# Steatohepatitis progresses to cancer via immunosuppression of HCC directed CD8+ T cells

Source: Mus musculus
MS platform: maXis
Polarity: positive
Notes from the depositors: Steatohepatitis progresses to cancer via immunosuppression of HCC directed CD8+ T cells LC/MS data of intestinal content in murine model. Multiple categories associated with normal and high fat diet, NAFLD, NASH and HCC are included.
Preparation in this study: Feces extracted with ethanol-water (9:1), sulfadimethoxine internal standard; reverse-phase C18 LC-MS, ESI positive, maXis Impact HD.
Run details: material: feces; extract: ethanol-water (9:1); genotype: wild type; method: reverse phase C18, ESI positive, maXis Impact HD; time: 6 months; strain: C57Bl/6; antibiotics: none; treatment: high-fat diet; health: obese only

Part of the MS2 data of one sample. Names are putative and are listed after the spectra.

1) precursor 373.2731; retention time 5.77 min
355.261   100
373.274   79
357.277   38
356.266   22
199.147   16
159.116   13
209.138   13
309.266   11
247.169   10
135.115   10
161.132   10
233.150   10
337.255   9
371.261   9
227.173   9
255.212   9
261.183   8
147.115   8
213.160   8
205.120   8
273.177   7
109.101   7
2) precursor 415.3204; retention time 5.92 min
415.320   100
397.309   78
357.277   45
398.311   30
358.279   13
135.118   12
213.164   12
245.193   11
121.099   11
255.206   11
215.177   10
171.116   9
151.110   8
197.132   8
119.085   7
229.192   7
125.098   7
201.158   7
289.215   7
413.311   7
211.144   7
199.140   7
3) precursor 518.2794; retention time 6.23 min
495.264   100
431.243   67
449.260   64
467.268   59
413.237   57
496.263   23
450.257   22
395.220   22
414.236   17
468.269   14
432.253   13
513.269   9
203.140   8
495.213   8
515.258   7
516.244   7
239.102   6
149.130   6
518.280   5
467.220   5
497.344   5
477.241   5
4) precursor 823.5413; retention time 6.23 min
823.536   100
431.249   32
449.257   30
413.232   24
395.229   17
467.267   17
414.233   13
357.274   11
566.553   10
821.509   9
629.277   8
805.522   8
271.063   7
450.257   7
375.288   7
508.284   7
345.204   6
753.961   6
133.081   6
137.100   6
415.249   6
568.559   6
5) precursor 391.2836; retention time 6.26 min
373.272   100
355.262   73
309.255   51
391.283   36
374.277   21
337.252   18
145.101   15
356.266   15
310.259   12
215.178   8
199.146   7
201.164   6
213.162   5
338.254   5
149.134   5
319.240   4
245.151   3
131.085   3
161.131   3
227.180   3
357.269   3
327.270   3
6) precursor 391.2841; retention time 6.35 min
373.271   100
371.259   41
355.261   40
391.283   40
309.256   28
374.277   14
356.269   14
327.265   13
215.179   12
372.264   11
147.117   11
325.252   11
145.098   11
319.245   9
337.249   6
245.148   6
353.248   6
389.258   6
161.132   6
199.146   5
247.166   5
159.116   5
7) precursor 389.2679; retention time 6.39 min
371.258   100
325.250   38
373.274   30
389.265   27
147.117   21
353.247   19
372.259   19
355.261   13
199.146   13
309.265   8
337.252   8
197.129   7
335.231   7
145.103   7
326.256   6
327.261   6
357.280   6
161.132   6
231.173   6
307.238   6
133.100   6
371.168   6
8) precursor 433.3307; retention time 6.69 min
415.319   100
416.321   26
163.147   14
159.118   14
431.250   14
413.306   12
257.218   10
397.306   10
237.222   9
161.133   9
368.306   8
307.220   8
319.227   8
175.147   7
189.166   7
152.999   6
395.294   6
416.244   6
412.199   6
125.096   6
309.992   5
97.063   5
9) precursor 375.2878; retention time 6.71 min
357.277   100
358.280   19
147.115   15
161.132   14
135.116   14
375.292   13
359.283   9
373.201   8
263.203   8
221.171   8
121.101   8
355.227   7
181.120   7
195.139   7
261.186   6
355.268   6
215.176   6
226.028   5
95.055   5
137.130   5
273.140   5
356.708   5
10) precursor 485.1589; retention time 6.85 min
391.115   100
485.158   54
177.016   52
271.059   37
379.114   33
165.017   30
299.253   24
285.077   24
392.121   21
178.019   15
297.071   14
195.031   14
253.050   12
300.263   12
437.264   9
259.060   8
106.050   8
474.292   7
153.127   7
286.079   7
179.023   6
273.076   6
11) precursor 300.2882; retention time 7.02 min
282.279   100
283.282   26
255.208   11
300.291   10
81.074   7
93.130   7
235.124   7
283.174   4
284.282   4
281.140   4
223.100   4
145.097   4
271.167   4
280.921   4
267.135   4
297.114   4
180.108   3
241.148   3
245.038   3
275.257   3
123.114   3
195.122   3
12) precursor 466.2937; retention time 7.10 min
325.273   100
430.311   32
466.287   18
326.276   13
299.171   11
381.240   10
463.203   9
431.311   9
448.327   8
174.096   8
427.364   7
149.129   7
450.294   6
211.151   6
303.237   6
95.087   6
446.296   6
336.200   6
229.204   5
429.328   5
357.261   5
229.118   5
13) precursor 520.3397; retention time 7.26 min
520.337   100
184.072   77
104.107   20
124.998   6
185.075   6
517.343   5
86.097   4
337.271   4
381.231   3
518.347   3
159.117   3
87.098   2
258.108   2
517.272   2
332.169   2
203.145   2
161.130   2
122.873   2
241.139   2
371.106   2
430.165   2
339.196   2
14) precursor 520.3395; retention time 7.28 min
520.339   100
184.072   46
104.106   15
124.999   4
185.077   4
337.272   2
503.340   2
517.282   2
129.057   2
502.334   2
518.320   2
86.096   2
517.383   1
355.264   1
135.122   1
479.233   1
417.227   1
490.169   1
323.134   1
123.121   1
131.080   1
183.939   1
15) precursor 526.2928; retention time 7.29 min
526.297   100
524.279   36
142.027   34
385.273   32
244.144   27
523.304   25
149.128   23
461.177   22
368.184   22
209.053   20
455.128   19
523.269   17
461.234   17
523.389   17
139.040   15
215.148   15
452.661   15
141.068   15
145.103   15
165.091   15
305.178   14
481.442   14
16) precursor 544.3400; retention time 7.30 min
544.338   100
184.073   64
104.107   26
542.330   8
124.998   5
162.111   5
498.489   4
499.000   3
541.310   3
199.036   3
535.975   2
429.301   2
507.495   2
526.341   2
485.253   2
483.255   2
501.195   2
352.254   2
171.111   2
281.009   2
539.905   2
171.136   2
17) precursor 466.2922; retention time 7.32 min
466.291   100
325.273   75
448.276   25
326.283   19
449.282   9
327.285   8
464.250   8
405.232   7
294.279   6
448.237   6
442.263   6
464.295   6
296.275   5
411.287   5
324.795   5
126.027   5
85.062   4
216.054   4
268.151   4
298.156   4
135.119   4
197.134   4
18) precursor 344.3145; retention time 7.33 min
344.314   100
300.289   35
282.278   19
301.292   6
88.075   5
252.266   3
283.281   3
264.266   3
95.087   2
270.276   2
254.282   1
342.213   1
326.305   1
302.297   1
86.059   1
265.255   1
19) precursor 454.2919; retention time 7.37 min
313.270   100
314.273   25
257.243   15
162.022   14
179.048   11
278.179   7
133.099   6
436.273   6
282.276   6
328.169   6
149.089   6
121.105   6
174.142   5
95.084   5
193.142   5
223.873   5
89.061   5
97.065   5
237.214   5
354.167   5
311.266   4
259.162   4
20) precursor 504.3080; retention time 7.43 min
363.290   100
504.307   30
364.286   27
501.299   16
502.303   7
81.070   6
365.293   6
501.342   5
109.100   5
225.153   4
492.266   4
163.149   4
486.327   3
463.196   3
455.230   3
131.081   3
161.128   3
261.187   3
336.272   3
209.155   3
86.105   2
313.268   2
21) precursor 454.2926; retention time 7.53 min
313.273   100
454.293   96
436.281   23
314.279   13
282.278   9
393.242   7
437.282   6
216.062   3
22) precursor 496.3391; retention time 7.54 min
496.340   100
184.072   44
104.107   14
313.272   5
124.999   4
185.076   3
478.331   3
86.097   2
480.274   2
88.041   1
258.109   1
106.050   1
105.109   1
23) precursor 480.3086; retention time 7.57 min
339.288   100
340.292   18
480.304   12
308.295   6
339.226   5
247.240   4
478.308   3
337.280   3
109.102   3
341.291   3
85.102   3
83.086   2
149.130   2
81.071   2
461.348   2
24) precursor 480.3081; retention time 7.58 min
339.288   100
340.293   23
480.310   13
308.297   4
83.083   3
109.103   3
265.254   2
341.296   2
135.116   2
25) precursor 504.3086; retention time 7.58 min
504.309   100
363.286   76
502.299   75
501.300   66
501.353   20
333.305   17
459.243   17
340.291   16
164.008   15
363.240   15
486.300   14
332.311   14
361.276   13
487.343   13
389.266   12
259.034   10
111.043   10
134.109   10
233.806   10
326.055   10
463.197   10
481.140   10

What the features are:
1 (373.2731): Composition C24H37O3+; not identified further. Estimated probability 0.99.
Peaks: 109.101 C8H13+; 135.115 C10H15+; 159.116 C12H15+; 161.132 C12H17+; 199.147 C15H19+; 247.169 C16H23O2+; 255.212 C19H27+; 261.183 C17H25O2+; 355.261 C24H35O2+; 373.274 C24H37O3+ precursor
2 (415.3204): Composition C27H43O3+; not identified further.
Peaks: 119.085 C9H11+; 171.116 C13H15+; 197.132 C15H17+; 213.164 C16H21+; 215.177 C16H23+; 289.215 C19H29O2+; 357.277 C24H37O2+; 397.309 C27H41O2+; 415.320 C27H43O3+ precursor
3 (518.2794): Unknown.
4 (823.5413): Unassigned.
5 (391.2836): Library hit: 12-Ketolithocholic acid; C24H38O4; [M+H]+; O=C(O)CCC(C)C1CCC2C3CCC4CC(O)CCC4(C)C3CC(=O)C12C.
Peaks: 145.101 C11H13+; 161.131 C12H17+; 201.164 C15H21+; 213.162 C16H21+; 215.178 C16H23+; 227.180 C17H23+; 245.151 C16H21O2+; 309.255 C23H33+; 319.240 C24H31+; 337.252 C24H33O+; 355.262 C24H35O2+; 373.272 C24H37O3+; 391.283 C24H39O4+ precursor
6 (391.2841): Composition C24H39O4+; not identified further. Estimated probability 1.00.
Peaks: 147.117 C11H15+; 159.116 C12H15+; 161.132 C12H17+; 199.146 C15H19+; 215.179 C16H23+; 309.256 C23H33+; 325.252 C23H33O+; 327.265 C23H35O+; 337.249 C24H33O+; 355.261 C24H35O2+; 373.271 C24H37O3+; 391.283 C24H39O4+ precursor
7 (389.2679): Composition C24H37O4+; not identified further. Estimated probability 1.00.
Peaks: 133.100 C10H13+; 147.117 C11H15+; 161.132 C12H17+; 199.146 C15H19+; 231.173 C16H23O+; 307.238 C23H31+; 325.250 C23H33O+; 353.247 C24H33O2+; 371.258 C24H35O3+; 389.265 C24H37O4+ precursor
8 (433.3307): Composition C27H45O4+; not identified further. Estimated probability 0.99.
Peaks: 97.063 C6H9O+; 125.096 C8H13O+; 161.133 C12H17+; 163.147 C12H19+; 175.147 C13H19+; 237.222 C16H29O+; 319.227 C20H31O3+; 397.306 C27H41O2+; 415.319 C27H43O3+
9 (375.2878): Composition C24H39O3+; not identified further. Estimated probability 1.00.
Peaks: 121.101 C9H13+; 135.116 C10H15+; 147.115 C11H15+; 161.132 C12H17+; 357.277 C24H37O2+; 375.292 C24H39O3+ precursor
10 (485.1589): Likely formula C29H24O7 ([M+H]+, ion C29H25O7+).
Peaks: 165.017 C8H5O4+; 253.050 C15H9O4+; 259.060 C14H11O5+; 271.059 C15H11O5+; 273.076 C15H13O5+; 285.077 C16H13O5+; 379.114 C22H19O6+; 391.115 C23H19O6+; 485.158 C29H25O7+ precursor
11 (300.2882): Composition C18H38NO2+; not identified further. Estimated probability 1.00.
Peaks: 282.279 C18H36NO+; 300.291 C18H38NO2+ precursor
12 (466.2937): LPE 17:1, C22H44NO7P, [M+H]+; lysophosphatidylethanolamine by its class-specific fragments. The chain is known only by its carbons and double bonds.
Peaks: 229.118 C8H22O5P+; 325.273 C20H37O3+; 381.240 C18H38O6P+; 466.287 C22H45NO7P+ precursor
13 (520.3397): Lipid: LPC 18:2 (C26H50NO7P, [M+H]+).
Peaks: 86.097 C5H12N+; 104.107 C5H14NO+; 184.072 C5H15NO4P+; 337.271 C21H37O3+; 520.337 C26H51NO7P+ precursor
14 (520.3395): Fragments are those of a lysophosphatidylcholine. Mass fits LPC 18:2, C26H50NO7P, as [M+H]+.
Peaks: 104.106 C5H14NO+; 124.999 C2H6O4P+; 184.072 C5H15NO4P+; 337.272 C21H37O3+; 520.339 C26H51NO7P+ precursor
15 (526.2928): Level 3: LPE 22:6 | C27H44NO7P | [M+H]+.
Peaks: 141.068 C11H9+; 165.091 C10H13O2+; 368.184 C15H31NO7P+; 385.273 C25H37O3+
16 (544.3400): LPC 20:4, C28H50NO7P, [M+H]+; lysophosphatidylcholine by its class-specific fragments.
Peaks: 104.107 C5H14NO+; 162.111 C7H16NO3+; 184.073 C5H15NO4P+; 199.036 C5H12O6P+; 544.338 C28H51NO7P+ precursor
17 (466.2922): Lipid: LPE 17:1 (C22H44NO7P, [M+H]+).
Peaks: 294.279 C19H36NO+; 325.273 C20H37O3+; 411.287 C20H44O6P+; 466.291 C22H45NO7P+ precursor
18 (344.3145): Likely formula C20H41NO3 ([M+H]+, ion C20H42NO3+).
Peaks: 88.075 C4H10NO+; 252.266 C17H34N+; 264.266 C18H34N+; 270.276 C17H36NO+; 282.278 C18H36NO+; 300.289 C18H38NO2+; 344.314 C20H42NO3+ precursor
Possible structures for C20H41NO3 [M+H]+ (probability): 0.10 4-(hydroxymethyl)-2-methyl-6-tetradecyl-1,3-oxazinan-5-ol, CCCCCCCCCCCCCCC1OC(C)NC(CO)C1O; 0.90 not listed
19 (454.2919): Level 3: LPE 16:0 | C21H44NO7P | [M+H]+.
Peaks: 89.061 C4H9O2+; 95.084 C7H11+; 97.065 C6H9O+; 133.099 C10H13+; 193.142 C9H21O4+; 282.276 C18H36NO+; 313.270 C19H37O3+; 354.167 C14H29NO7P+
20 (504.3080): Level 3: LPE 20:3 | C25H46NO7P | [M+H]+. The chain is known only by its carbons and double bonds.
Peaks: 81.070 C6H9+; 109.100 C8H13+; 363.290 C23H39O3+; 504.307 C25H47NO7P+ precursor
21 (454.2926): Level 3: LPE 16:0 | C21H44NO7P | [M+H]+.
Peaks: 282.278 C18H36NO+; 313.273 C19H37O3+; 393.242 C19H38O6P+; 436.281 C21H43NO6P+; 454.293 C21H45NO7P+ precursor
22 (496.3391): LPC 16:0, C24H50NO7P, [M+H]+; lysophosphatidylcholine by its class-specific fragments.
Peaks: 86.097 C5H12N+; 104.107 C5H14NO+; 124.999 C2H6O4P+; 184.072 C5H15NO4P+; 313.272 C19H37O3+; 478.331 C24H49NO6P+; 496.340 C24H51NO7P+ precursor
23 (480.3086): Level 3: LPE 18:1 | C23H46NO7P | [M+H]+.
Peaks: 247.240 C18H31+; 308.295 C20H38NO+; 339.226 C16H36O5P+; 339.288 C21H39O3+; 480.304 C23H47NO7P+ precursor
24 (480.3081): Fragments are those of a lysophosphatidylethanolamine. Mass fits LPE 18:1, C23H46NO7P, as [M+H]+.
Peaks: 339.288 C21H39O3+; 480.310 C23H47NO7P+ precursor
25 (504.3086): Lipid: LPE 20:3 (C25H46NO7P, [M+H]+).
Peaks: 111.043 C6H7O2+; 259.034 C10H12O6P+; 363.286 C23H39O3+; 389.266 C24H37O4+; 486.300 C25H45NO6P+; 504.309 C25H47NO7P+ precursor
